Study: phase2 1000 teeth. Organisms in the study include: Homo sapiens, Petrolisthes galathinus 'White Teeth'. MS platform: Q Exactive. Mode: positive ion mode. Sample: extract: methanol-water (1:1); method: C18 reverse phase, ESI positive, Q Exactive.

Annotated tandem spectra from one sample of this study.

{"SpectrumId": 1, "PrecursorMz": 297.2416, "ChargeState": "1+", "RtSec": 334, "masses": [183.1379,95.0855,279.2315,81.0700,109.1013,251.2365,121.1012,135.1166,261.2214,169.1587,153.1274,83.0856,123.1166,107.0856,93.0700,137.1323,243.2106,97.1013,155.1427,119.0857,141.1268,79.0543], "heights": [1.00,0.42,0.40,0.35,0.24,0.19,0.17,0.15,0.13,0.13,0.13,0.12,0.12,0.12,0.11,0.07,0.07,0.07,0.07,0.07,0.07,0.06], "annotation": ["C11H19O2+","C7H11+","C18H31O2+ loss of H2O","C6H9+","C8H13+","C17H31O+ loss of CH2O2","C9H13+","C10H15+","C18H29O+ loss of 2 H2O","C11H21O+","C10H17O+","C6H11+","C9H15+","C8H11+","C7H9+","C10H17+","C18H27+ loss of 3 H2O","C7H13+","C10H19O+","C9H11+","C9H17O+","C6H7+"]}
Call: The ion is C18H33O3+.

{"SpectrumId": 2, "PrecursorMz": 400.2117, "ChargeState": "1+", "RtSec": 335, "masses": [133.0648,233.1172,83.0493], "heights": [1.00,0.41,0.25], "annotation": ["C9H9O+","C14H17O3+","C5H7O+"]}
Call: C23H30NO5+; most likely C23H26O5 as [M+NH4]+. No structure assigned. Likely class: Benzene and substituted derivatives.

{"SpectrumId": 3, "PrecursorMz": 428.2431, "ChargeState": "1+", "RtSec": 336, "masses": [133.0647,119.0854,231.1016,263.1279,303.1833,113.0599,249.1117,233.1171,107.0852,81.0704,80.9480,95.0493,135.0800], "heights": [1.00,0.26,0.19,0.17,0.14,0.13,0.08,0.07,0.07,0.05,0.05,0.04,0.04], "annotation": ["C9H9O+","C9H11+","C14H15O3+","C15H19O4+","C18H25NO3+•","C6H9O2+","C14H17O4+","C14H17O3+","C8H11+","C6H9+","","C6H7O+","C9H11O+"]}
Call: Ion formula probably C25H34NO5+.

{"SpectrumId": 4, "PrecursorMz": 233.1171, "ChargeState": "1+", "RtSec": 336, "masses": [133.0648,83.0492], "heights": [1.00,0.24], "annotation": ["C9H9O+","C5H7O+"]}
Call: The ion is C14H17O3+.

{"SpectrumId": 5, "PrecursorMz": 414.2277, "ChargeState": "1+", "RtSec": 339, "masses": [133.0648,247.1328,119.0856,97.0648,271.1540,89.0598,121.0646], "heights": [1.00,0.54,0.44,0.36,0.09,0.05,0.05], "annotation": ["C9H9O+","C15H19O3+","C9H11+","C6H9O+","C14H23O5+","","C8H9O+"]}
Call: The ion is C24H32NO5+. Likely class: Benzene and substituted derivatives.

{"SpectrumId": 6, "PrecursorMz": 314.2685, "ChargeState": "1+", "RtSec": 342, "masses": [279.2316,297.2422,169.1588,95.0856,261.2212,243.2104,81.0700,135.0802,109.1013,85.1013,268.0970,107.0856,155.1430,93.0700,121.1012,251.2369,95.0491,83.0855,151.1481], "heights": [1.00,0.48,0.36,0.28,0.20,0.13,0.12,0.12,0.11,0.11,0.08,0.07,0.06,0.06,0.06,0.05,0.04,0.04,0.04], "annotation": ["C18H31O2+ loss of H2O + NH3","C18H33O3+ loss of NH3","C11H21O+","C7H11+","C18H29O+ loss of 2 H2O + NH3","C18H27+ loss of H9NO3","C6H9+","C9H11O+","C8H13+","C6H13+","","C8H11+","C10H19O+","C7H9+","C9H13+","C17H31O+ loss of CH5NO2","C6H7O+","C6H11+","C11H19+"]}
Call: The ion is C18H36NO3+.

{"SpectrumId": 7, "PrecursorMz": 281.2471, "ChargeState": "1+", "RtSec": 343, "masses": [95.0855,83.0857,81.0700,97.1012,99.0805,109.1012,111.1168,121.1011,107.0855,93.0698,123.1170,133.1010,149.1324,82.9450,147.1167,245.2265,163.1480,85.1012,161.1331,135.1170,79.0544,119.0857], "heights": [1.00,0.84,0.83,0.79,0.69,0.62,0.26,0.25,0.24,0.24,0.24,0.24,0.22,0.20,0.19,0.18,0.16,0.16,0.15,0.15,0.14,0.14], "annotation": ["C7H11+","C6H11+","C6H9+","C7H13+","C6H11O+","C8H13+","C8H15+","C9H13+","C8H11+","C7H9+","C9H15+","C10H13+","C11H17+","","C11H15+","C18H29+ loss of 2 H2O","C12H19+","C6H13+","","C10H15+","C6H7+","C9H11+"]}
Call: The ion is C18H33O2+. Likely class: Fatty Acyls.

{"SpectrumId": 8, "PrecursorMz": 440.4096, "ChargeState": "1+", "RtSec": 345, "masses": [440.4097,340.3211,283.2628,102.0913,300.2892,85.0649,123.1167,84.0808,81.0701], "heights": [1.00,0.70,0.53,0.16,0.11,0.05,0.04,0.03,0.03], "annotation": ["precursor","C21H42NO2+","C18H35O2+","C5H12NO+","C18H38NO2+","C5H9O+","C9H15+","C5H10N+","C6H9+"]}
Call: C27H54NO3+; most likely C27H53NO3 as [M+H]+. No structure assigned. Likely class: Fatty Acyls.
Candidates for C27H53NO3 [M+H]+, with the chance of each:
- 0.20 CCCCCCCCCCCCCCCC(=O)OCCN1C(C)(C)CC(O)CC1(C)C (in silico)
- 0.80 none of these

{"SpectrumId": 9, "PrecursorMz": 299.2575, "ChargeState": "1+", "RtSec": 349, "masses": [81.0700,141.1274,97.1012,83.0857,95.0855,123.1168,109.1012,245.2264,111.1168,263.2369,107.0855,147.1167,133.1011,121.1013,161.1326,253.2526,299.2590,281.2473,149.1325,175.1483,135.1170,119.0855], "heights": [1.00,0.98,0.88,0.80,0.68,0.64,0.53,0.52,0.43,0.42,0.39,0.30,0.30,0.27,0.27,0.26,0.24,0.19,0.19,0.18,0.18,0.18], "annotation": ["C6H9+","C9H17O+","C7H13+","C6H11+","C7H11+","C9H15+","C8H13+","C18H29+ loss of 3 H2O","C8H15+","C18H31O+ loss of 2 H2O","C8H11+","C11H15+","C10H13+","C9H13+","C12H17+","C17H33O+ loss of CH2O2","precursor","C18H33O2+ loss of H2O","C11H17+","","C10H15+","C9H11+"]}
Call: The ion is C18H35O3+.

{"SpectrumId": 10, "PrecursorMz": 316.2845, "ChargeState": "1+", "RtSec": 349, "masses": [299.2576,81.0700,95.0856,245.2268,102.0915,263.2369,109.1011,123.1166,83.0856,141.1275,97.1010,111.1167,281.2463,253.2527,80.9479,119.0855,155.1428,137.1325,107.0856,147.1169,121.1006,216.1231], "heights": [1.00,0.51,0.39,0.35,0.34,0.30,0.29,0.27,0.27,0.27,0.26,0.19,0.18,0.10,0.10,0.08,0.08,0.08,0.07,0.07,0.06,0.06], "annotation": ["C18H35O3+ loss of NH3","C6H9+","C7H11+","C18H29+ loss of H9NO3","","C18H31O+ loss of 2 H2O + NH3","C8H13+","C9H15+","C6H11+","C9H17O+","C7H13+","C8H15+","C18H33O2+ loss of H2O + NH3","C17H33O+ loss of CH5NO2","","C9H11+","C10H19O+","C10H17+","C8H11+","C11H15+","C9H13+",""]}
Call: The ion is C18H38NO3+. Likely class: Fatty Acyls.

{"SpectrumId": 11, "PrecursorMz": 540.4253, "ChargeState": "1+", "RtSec": 352, "masses": [340.3210,283.2627,540.4254,123.1167,102.0913,81.0699,84.0808,366.3364], "heights": [1.00,0.54,0.50,0.30,0.26,0.11,0.05,0.04], "annotation": ["C21H42NO2+","C18H35O2+","precursor","C9H15+","C5H12NO+","C6H9+","C5H10N+","C23H44NO2+"]}
Call: The ion is C31H58NO6+. Likely class: Fatty Acyls.

{"SpectrumId": 12, "PrecursorMz": 336.3254, "ChargeState": "1+", "RtSec": 356, "masses": [95.0855,319.2994,81.0700,109.1012,83.0856,97.1012,301.2887,336.3268,123.1168,133.1011,121.1011,135.1167,111.1170,107.0853,119.0856,149.1324,161.1326,147.1172,114.0913,175.1487,97.0649,137.1326], "heights": [1.00,0.81,0.79,0.60,0.50,0.49,0.47,0.38,0.31,0.28,0.26,0.23,0.21,0.20,0.20,0.19,0.17,0.17,0.17,0.15,0.14,0.14], "annotation": ["C7H11+","C22H39O+ loss of NH3","C6H9+","C8H13+","C6H11+","C7H13+","C22H37+ loss of H2O + NH3","precursor","C9H15+","C10H13+","C9H13+","C10H15+","C8H15+","C8H11+","C9H11+","C11H17+","C12H17+","C11H15+","C6H12NO+","C13H19+","C6H9O+","C10H17+"]}
Call: C22H42NO+; most likely C22H41NO as [M+H]+. No structure assigned.

{"SpectrumId": 13, "PrecursorMz": 570.4256, "ChargeState": "1+", "RtSec": 358, "masses": [89.0597,133.0859,181.0971,237.1597,441.2748,385.2123,371.2277,329.1493,177.1122,219.1746,149.0599,87.0442], "heights": [1.00,0.76,0.58,0.45,0.41,0.31,0.30,0.28,0.23,0.10,0.05,0.04], "annotation": ["","","C9H13N2O2+","C13H21N2O2+","C26H37N2O4+","C22H29N2O4+","","C18H21N2O4+","","C15H23O+ (*Cc1cc(C(C)(C)C)c(O)c(C(C)(C)C)c1)","C9H9O2+","C4H7O2+"]}
Call: Best structure, with high confidence: Antioxidant 1024, CC(C)(C)c1cc(CCC(=O)NNC(=O)CCc2cc(C(C)(C)C)c(O)c(C(C)(C)C)c2)cc(C(C)(C)C)c1O (C34H52N2O4, [M+NH4]+).
Candidates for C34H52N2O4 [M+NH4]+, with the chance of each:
- 0.92 Antioxidant 1024, CC(C)(C)c1cc(CCC(=O)NNC(=O)CCc2cc(C(C)(C)C)c(O)c(C(C)(C)C)c2)cc(C(C)(C)C)c1O
- 0.08 none of these

{"SpectrumId": 14, "PrecursorMz": 422.3472, "ChargeState": "1+", "RtSec": 360, "masses": [313.2733,387.3112,75.0443,239.2376,131.0704,95.0855,109.1010,85.1014,81.0700,83.0856,123.1169], "heights": [1.00,0.65,0.20,0.19,0.19,0.15,0.14,0.13,0.11,0.06,0.06], "annotation": ["C19H37O3+","C22H43O5+ loss of H2O + NH3","C3H7O2+","","C6H11O3+","C7H11+","C8H13+","C6H13+","C6H9+","C6H11+","C9H15+"]}
Call: C22H48NO6+; most likely C22H44O6 as [M+NH4]+. No structure assigned. Likely class: Glycerolipids.
Candidates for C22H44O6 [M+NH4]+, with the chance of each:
- 0.44 [3-(2,3-dihydroxypropoxy)-2-hydroxypropyl] hexadecanoate, CCCCCCCCCCCCCCCC(=O)OCC(O)COCC(O)CO
- 0.05 CC(C)CCCCCCCCCCCCC(=O)OCC(O)COCC(O)CO
- 0.04 [2-(2,3-dihydroxypropoxy)-3-hydroxypropyl] hexadecanoate, CCCCCCCCCCCCCCCC(=O)OCC(CO)OCC(O)CO
- 0.03 CCCCCCCCCCCCCCCC(=O)OC(CO)COCC(O)CO (in silico)
- 0.44 none of these

{"SpectrumId": 15, "PrecursorMz": 526.4306, "ChargeState": "1+", "RtSec": 361, "masses": [89.0597,133.0859,327.2012,177.1120], "heights": [1.00,0.81,0.48,0.20], "annotation": ["","","C14H31O8+",""]}
Call: C27H60NO8+; most likely C27H56O8 as [M+NH4]+. No structure assigned. Likely class: Organooxygen compounds.
Candidates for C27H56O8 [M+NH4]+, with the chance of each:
- 0.19 CCCCCCCCCCCCCOCCOCCOCCOCCOCCOCCOCCO
- 0.10 CCCCCCCCCCCC(C)OCCOCCOCCOCCOCCOCCOCCO (in silico)
- 0.71 none of these

{"SpectrumId": 16, "PrecursorMz": 394.3528, "ChargeState": "1+", "RtSec": 364, "masses": [195.1227,89.0597,133.0859,151.0965,177.1119,107.0702], "heights": [1.00,0.69,0.47,0.08,0.08,0.06], "annotation": ["C8H19O5+","","","C6H15O4+","","C4H11O3+"]}
Call: C21H48NO5+; most likely C21H44O5 as [M+NH4]+. No structure assigned. Likely class: Organooxygen compounds.
Candidates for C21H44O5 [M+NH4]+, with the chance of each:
- 0.13 2-[2-[2-(2-tridecoxyethoxy)ethoxy]ethoxy]ethanol, CCCCCCCCCCCCCOCCOCCOCCOCCO
- 0.06 2-[2-[2-(2-tridecan-7-yloxyethoxy)ethoxy]ethoxy]ethanol, CCCCCCC(CCCCCC)OCCOCCOCCOCCO
- 0.04 CCCCCCCCCCCC(C)OCCOCCOCCOCCO (in silico)
- 0.77 none of these

{"SpectrumId": 17, "PrecursorMz": 282.2787, "ChargeState": "1+", "RtSec": 381, "masses": [282.2788,247.2423,83.0856,97.1012,265.2526,95.0855,81.0700,114.0912,121.1011,111.1170,149.1326,135.1168,109.1014,123.1169,93.0699,125.0960,107.0859,139.1119,111.0804,85.1012,97.0650,80.9482], "heights": [1.00,0.44,0.41,0.38,0.33,0.23,0.22,0.20,0.19,0.18,0.17,0.17,0.16,0.15,0.14,0.09,0.07,0.07,0.07,0.07,0.06,0.06], "annotation": ["precursor","C18H31+ loss of H2O + NH3","C6H11+","C7H13+","C18H33O+ loss of NH3","C7H11+","C6H9+","C6H12NO+","C9H13+","C8H15+","C11H17+","C10H15+","C8H13+","C9H15+","C7H9+","C8H13O+","C8H11+","C9H15O+","","C6H13+","",""]}
Call: [M+H]+ of C18H35NO. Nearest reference: FA 18:1 amide; the fit is partial. Class: fatty acid amide.

{"SpectrumId": 18, "PrecursorMz": 496.4209, "ChargeState": "1+", "RtSec": 381, "masses": [89.0598,283.1747,133.0859,177.1119], "heights": [1.00,0.70,0.62,0.17], "annotation": ["","C12H27O7+","",""]}
Call: C26H58NO7+; most likely C26H54O7 as [M+NH4]+. No structure assigned. Likely class: Organooxygen compounds.
Candidates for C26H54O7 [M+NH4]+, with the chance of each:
- 0.30 3,6,9,12,15,18-Hexaoxadotriacontan-1-ol, CCCCCCCCCCCCCCOCCOCCOCCOCCOCCOCCO
- 0.07 CCCCCCCCCCCCC(C)OCCOCCOCCOCCOCCOCCO (in silico)
- 0.63 none of these

{"SpectrumId": 19, "PrecursorMz": 267.1220, "ChargeState": "1+", "RtSec": 386, "masses": [107.0491,267.1224,83.0493,101.0597,159.0804,161.0809], "heights": [1.00,0.51,0.17,0.09,0.07,0.04], "annotation": ["C7H7O+","precursor","C5H7O+","C5H9O2+","C11H11O+","C7H13O4+"]}
Call: The ion is C14H19O5+.

{"SpectrumId": 20, "PrecursorMz": 450.3788, "ChargeState": "1+", "RtSec": 393, "masses": [341.3051,415.3412,131.0703,95.0855,75.0444,97.1012,267.2682,85.1012,109.1012,81.0701,123.1165,83.0856,111.1170], "heights": [1.00,0.72,0.27,0.19,0.19,0.19,0.16,0.15,0.14,0.11,0.10,0.08,0.05], "annotation": ["C21H41O3+","C24H47O5+ loss of H2O + NH3","C6H11O3+","C7H11+","C3H7O2+","C7H13+","","C6H13+","C8H13+","C6H9+","C9H15+","C6H11+","C8H15+"]}
Call: C24H52NO6+; most likely C24H48O6 as [M+NH4]+. No structure assigned. Likely class: Glycerolipids.
Candidates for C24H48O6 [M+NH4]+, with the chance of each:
- 0.49 3-(2,3-Dihydroxypropoxy)-2-hydroxypropyl stearate, CCCCCCCCCCCCCCCCCC(=O)OCC(O)COCC(O)CO
- 0.09 CCCCCCCCCCCCCCCCCC(=O)OC(CO)COCC(O)CO
- 0.07 CC(C)CCCCCCCCCCCCCCC(=O)OCC(O)COCC(O)CO
- 0.04 [2-(2,3-dihydroxypropoxy)-3-hydroxypropyl] octadecanoate, CCCCCCCCCCCCCCCCCC(=O)OCC(CO)OCC(O)CO
- 0.31 none of these

{"SpectrumId": 21, "PrecursorMz": 384.3478, "ChargeState": "1+", "RtSec": 406, "masses": [338.3419,321.3150,97.1013,83.0858,303.3044,95.0856,81.0702,109.1013,121.1010,135.1167,111.1170,149.1329,114.0915,123.1168,111.0804,85.1012,97.0649,107.0857,100.0760,349.3102,339.2708,125.1325], "heights": [1.00,0.27,0.27,0.26,0.24,0.22,0.18,0.16,0.13,0.12,0.12,0.11,0.09,0.09,0.08,0.08,0.08,0.08,0.07,0.07,0.07,0.06], "annotation": ["C22H44NO+ loss of CH2O2","C22H41O+ loss of CH5NO2","C7H13+","C6H11+","C22H39+ loss of CH7NO3","C7H11+","C6H9+","C8H13+","C9H13+","C10H15+","C8H15+","C11H17+","C6H12NO+","C9H15+","C7H11O+","C6H13+","C6H9O+","C8H11+","C5H10NO+","C23H41O2+ loss of H2O + NH3","","C9H17+"]}
Call: C23H46NO3+; most likely C23H45NO3 as [M+H]+. No structure assigned.
Candidates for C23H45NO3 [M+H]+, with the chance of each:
- 0.14 23-amino-23-oxotricosanoic acid, NC(=O)CCCCCCCCCCCCCCCCCCCCCC(=O)O
- 0.86 none of these

{"SpectrumId": 22, "PrecursorMz": 730.4893, "ChargeState": "1+", "RtSec": 413, "masses": [323.1489,379.2118,163.1118,471.1942,219.1746,107.0492,415.1754,83.0493,489.2121,527.2554,583.3267,149.0598,217.1072,545.2740,205.1228], "heights": [1.00,0.62,0.36,0.28,0.22,0.21,0.21,0.19,0.18,0.17,0.16,0.13,0.05,0.05,0.05], "annotation": ["C17H23O6+","C21H31O6+","C11H15O+","","C15H23O+","C7H7O+","C23H27O7+","C5H7O+","C26H33O9+","","","C9H9O2+","C10H17O5+","C30H41O9+","C13H17O2+"]}
Call: C42H68NO9+; most likely C42H64O9 as [M+NH4]+. No structure assigned. Likely class: Benzene and substituted derivatives.
Candidates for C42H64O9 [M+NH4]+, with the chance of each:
- 0.12 CCC(=O)OCC(CO)(COC(=O)CCc1cc(C(C)(C)C)c(O)c(C(C)(C)C)c1)COC(=O)CCc1cc(C(C)(C)C)c(O)c(C(C)(C)C)c1 (in silico)
- 0.08 CC(C)(C)c1cc(CCC(=O)OCC(CO)(COCC2CO2)COC(=O)CCc2cc(C(C)(C)C)c(O)c(C(C)(C)C)c2)cc(C(C)(C)C)c1O (in silico)
- 0.80 none of these

{"SpectrumId": 23, "PrecursorMz": 125.0710, "ChargeState": "1+", "RtSec": 430, "masses": [125.0710,84.0445,97.0760,83.0604,107.0602], "heights": [1.00,0.26,0.02,0.02,0.02], "annotation": ["precursor","C4H6NO+ loss of C2H3N","C5H9N2+ loss of CO","C4H7N2+ loss of C2H2O","C6H7N2+ loss of H2O"]}
Call: The ion is C6H9N2O+.

{"SpectrumId": 24, "PrecursorMz": 100.1121, "ChargeState": "1+", "RtSec": 433, "masses": [100.1122,83.0857,82.0653,83.0607,85.0888], "heights": [1.00,0.15,0.02,0.02,0.02], "annotation": ["precursor","C6H11+ loss of NH3","","",""]}
Call: The ion is C6H14N+.

{"SpectrumId": 25, "PrecursorMz": 473.3182, "ChargeState": "1+", "RtSec": 440, "masses": [361.1931,305.1299,417.2556,249.0676,473.3206], "heights": [1.00,0.43,0.33,0.22,0.06], "annotation": ["C21H30O3P+","C17H22O3P+","C25H38O3P+ loss of C4H8","C13H14O3P+","precursor"]}
Call: C29H46O3P+; most likely C29H45O3P as [M+H]+. No structure assigned. Likely class: Benzene and substituted derivatives.
Candidates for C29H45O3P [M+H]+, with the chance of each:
- 0.25 CC(C)(C)c1ccc(OP(C)(=O)Oc2ccc(C(C)(C)C)cc2C(C)(C)C)c(C(C)(C)C)c1
- 0.14 bis(2,4-ditert-butylphenyl) methyl phosphite, COP(Oc1ccc(C(C)(C)C)cc1C(C)(C)C)Oc1ccc(C(C)(C)C)cc1C(C)(C)C
- 0.11 Cc1cc(C(C)(C)C)c(OP(O)Oc2ccc(C(C)(C)C)cc2C(C)(C)C)c(C(C)(C)C)c1
- 0.50 none of these

{"SpectrumId": 26, "PrecursorMz": 532.3912, "ChargeState": "1+", "RtSec": 448, "masses": [375.2095,431.2730,487.3350,319.1455,263.0825,375.1721,319.1093], "heights": [1.00,0.49,0.44,0.36,0.13,0.09,0.04], "annotation": ["C22H32O3P+","C26H40O3P+","C30H48O3P+ loss of C2H7N","C18H24O3P+","C14H16O3P+","",""]}
Call: The ion is C32H55NO3P+. Likely class: Benzene and substituted derivatives.

{"SpectrumId": 27, "PrecursorMz": 646.6133, "ChargeState": "1+", "RtSec": 474, "masses": [264.2683,262.2527,282.2787,628.6022,252.2684,280.2632,82.0653], "heights": [1.00,0.29,0.11,0.09,0.08,0.04,0.04], "annotation": ["C18H34N+","C18H32N+","C18H36NO+","C42H78NO2+ loss of H2O","C17H34N+","C18H34NO+","C5H8N+"]}
Call: Cer 18:1;O2/24:2, C42H79NO3, [M+H]+; ceramide by its class-specific fragments.

{"SpectrumId": 28, "PrecursorMz": 565.5664, "ChargeState": "1+", "RtSec": 475, "masses": [282.2788,310.3099,309.3260,281.2949,299.3052,327.3369,565.5668], "heights": [1.00,0.99,0.27,0.25,0.15,0.14,0.09], "annotation": ["C18H36NO+","C20H40NO+","C20H41N2+","C18H37N2+","C18H39N2O+","C20H43N2O+","precursor"]}
Call: The ion is C36H73N2O2+. Likely class: Fatty Acyls.
